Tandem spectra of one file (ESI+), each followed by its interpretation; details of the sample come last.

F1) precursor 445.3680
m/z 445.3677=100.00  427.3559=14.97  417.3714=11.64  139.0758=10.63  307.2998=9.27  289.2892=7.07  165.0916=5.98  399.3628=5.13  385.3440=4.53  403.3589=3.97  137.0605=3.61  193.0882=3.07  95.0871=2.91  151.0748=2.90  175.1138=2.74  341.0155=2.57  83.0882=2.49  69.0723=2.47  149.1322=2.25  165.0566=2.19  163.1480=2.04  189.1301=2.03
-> Ion formula C29H49O3+; adduct and structure open. RT 645 s.
Peaks:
- 137.0605 = C8H9O2+
- 139.0758 = C8H11O2+
- 149.1322 = C11H17+
- 151.0748 = C9H11O2+
- 163.1480 = C12H19+
- 165.0916 = C10H13O2+
- 289.2892 = C21H37+ (loss of C8H12O3)
- 307.2998 = C21H39O+ (loss of C8H10O2)
- 399.3628 = C28H47O+ (loss of CH2O2)
- 403.3589 = C27H47O2+ (loss of C2H2O)
- 417.3714 = C28H49O2+ (loss of CO)
- 427.3559 = C29H47O2+ (loss of H2O)
- 445.3677 = C29H49O3+ (precursor)

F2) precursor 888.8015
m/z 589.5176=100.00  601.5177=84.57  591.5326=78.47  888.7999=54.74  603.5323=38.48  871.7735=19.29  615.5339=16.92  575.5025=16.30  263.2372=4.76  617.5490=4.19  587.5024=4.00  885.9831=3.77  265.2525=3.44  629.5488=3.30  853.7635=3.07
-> Lipid: TG 53:3 (C56H102O6, [M+NH4]+). RT 628 s.
Peaks:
- 263.2372 = C18H31O+
- 575.5025 = C37H67O4+
- 587.5024 = C38H67O4+
- 589.5176 = C38H69O4+
- 591.5326 = C38H71O4+
- 601.5177 = C39H69O4+
- 603.5323 = C39H71O4+
- 615.5339 = C40H71O4+
- 617.5490 = C40H73O4+
- 871.7735 = C56H103O6+ (loss of NH3)
- 888.7999 = C56H106NO6+ (precursor)

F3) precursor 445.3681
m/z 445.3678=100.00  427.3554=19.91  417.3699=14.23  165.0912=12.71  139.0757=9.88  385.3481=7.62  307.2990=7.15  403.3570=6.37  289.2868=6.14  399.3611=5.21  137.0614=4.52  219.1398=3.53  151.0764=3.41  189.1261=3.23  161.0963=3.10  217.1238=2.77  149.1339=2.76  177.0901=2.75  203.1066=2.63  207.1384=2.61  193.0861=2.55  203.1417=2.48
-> Ion formula C29H49O3+; adduct and structure open. RT 605 s.
Peaks:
- 139.0757 = C8H11O2+
- 151.0764 = C9H11O2+
- 161.0963 = C11H13O+
- 165.0912 = C10H13O2+
- 177.0901 = C11H13O2+
- 193.0861 = C11H13O3+
- 203.1066 = C13H15O2+
- 207.1384 = C13H19O2+
- 217.1238 = C14H17O2+
- 307.2990 = C21H39O+ (loss of C8H10O2)
- 385.3481 = C27H45O+ (loss of C2H4O2)
- 399.3611 = C28H47O+ (loss of CH2O2)
- 403.3570 = C27H47O2+ (loss of C2H2O)
- 427.3554 = C29H47O2+ (loss of H2O)
- 445.3678 = C29H49O3+ (precursor)

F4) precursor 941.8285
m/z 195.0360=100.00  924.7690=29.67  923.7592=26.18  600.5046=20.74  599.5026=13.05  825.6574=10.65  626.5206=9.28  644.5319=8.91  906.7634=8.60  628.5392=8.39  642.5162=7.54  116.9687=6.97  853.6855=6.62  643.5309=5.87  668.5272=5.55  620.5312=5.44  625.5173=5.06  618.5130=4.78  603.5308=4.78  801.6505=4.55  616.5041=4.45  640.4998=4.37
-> No annotation. RT 574 s.

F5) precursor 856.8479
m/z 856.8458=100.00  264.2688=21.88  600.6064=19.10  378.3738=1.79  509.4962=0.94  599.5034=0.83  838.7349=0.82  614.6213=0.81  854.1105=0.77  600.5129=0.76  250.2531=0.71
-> Unassigned. RT 625 s.

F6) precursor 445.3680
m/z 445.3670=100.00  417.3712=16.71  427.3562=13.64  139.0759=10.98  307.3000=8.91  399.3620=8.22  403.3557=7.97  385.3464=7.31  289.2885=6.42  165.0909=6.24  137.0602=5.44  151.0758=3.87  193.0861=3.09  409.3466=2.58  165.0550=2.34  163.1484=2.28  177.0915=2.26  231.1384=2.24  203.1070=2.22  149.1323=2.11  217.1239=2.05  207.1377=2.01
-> Ion formula C29H49O3+; adduct and structure open. RT 656 s.
Peaks:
- 137.0602 = C8H9O2+
- 139.0759 = C8H11O2+
- 149.1323 = C11H17+
- 151.0758 = C9H11O2+
- 163.1484 = C12H19+
- 165.0550 = C9H9O3+
- 165.0909 = C10H13O2+
- 177.0915 = C11H13O2+
- 193.0861 = C11H13O3+
- 203.1070 = C13H15O2+
- 207.1377 = C13H19O2+
- 231.1384 = C15H19O2+
- 289.2885 = C21H37+ (loss of C8H12O3)
- 307.3000 = C21H39O+ (loss of C8H10O2)
- 385.3464 = C27H45O+ (loss of C2H4O2)
- 399.3620 = C28H47O+ (loss of CH2O2)
- 403.3557 = C27H47O2+ (loss of C2H2O)
- 409.3466 = C29H45O+ (loss of 2 H2O)
- 417.3712 = C28H49O2+ (loss of CO)
- 427.3562 = C29H47O2+ (loss of H2O)
- 445.3670 = C29H49O3+ (precursor)

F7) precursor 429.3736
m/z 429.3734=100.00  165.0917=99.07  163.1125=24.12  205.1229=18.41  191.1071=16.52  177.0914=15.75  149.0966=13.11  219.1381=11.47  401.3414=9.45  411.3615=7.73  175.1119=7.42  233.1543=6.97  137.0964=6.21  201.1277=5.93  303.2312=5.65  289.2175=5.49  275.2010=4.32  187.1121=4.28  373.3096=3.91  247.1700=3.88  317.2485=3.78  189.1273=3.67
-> Ion formula C29H49O2+; adduct and structure open. May be an in-source fragment. RT 655 s.
Peaks:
- 137.0964 = C9H13O+
- 149.0966 = C10H13O+
- 163.1125 = C11H15O+
- 165.0917 = C10H13O2+
- 175.1119 = C12H15O+
- 177.0914 = C11H13O2+
- 187.1121 = C13H15O+
- 191.1071 = C12H15O2+
- 201.1277 = C14H17O+
- 205.1229 = C13H17O2+
- 219.1381 = C14H19O2+
- 233.1543 = C15H21O2+ (loss of C14H28)
- 275.2010 = C18H27O2+ (loss of C11H22)
- 289.2175 = C19H29O2+ (loss of C10H20)
- 303.2312 = C20H31O2+ (loss of C9H18)
- 401.3414 = C27H45O2+ (loss of C2H4)
- 411.3615 = C29H47O+ (loss of H2O)
- 429.3734 = C29H49O2+ (precursor)

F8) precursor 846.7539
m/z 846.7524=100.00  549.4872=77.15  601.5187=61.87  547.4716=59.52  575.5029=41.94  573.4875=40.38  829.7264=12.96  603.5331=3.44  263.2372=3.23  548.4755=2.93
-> Level 3: TG 50:3 | C53H96O6 | [M+NH4]+. RT 656 s.
Peaks:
- 263.2372 = C18H31O+
- 547.4716 = C35H63O4+
- 549.4872 = C35H65O4+
- 573.4875 = C37H65O4+
- 575.5029 = C37H67O4+
- 601.5187 = C39H69O4+
- 603.5331 = C39H71O4+
- 829.7264 = C53H97O6+ (loss of NH3)
- 846.7524 = C53H100NO6+ (precursor)

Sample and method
Species named by the depositors: Homo sapiens/Rattus norvegicus
Method: QTOF positive mode
Project: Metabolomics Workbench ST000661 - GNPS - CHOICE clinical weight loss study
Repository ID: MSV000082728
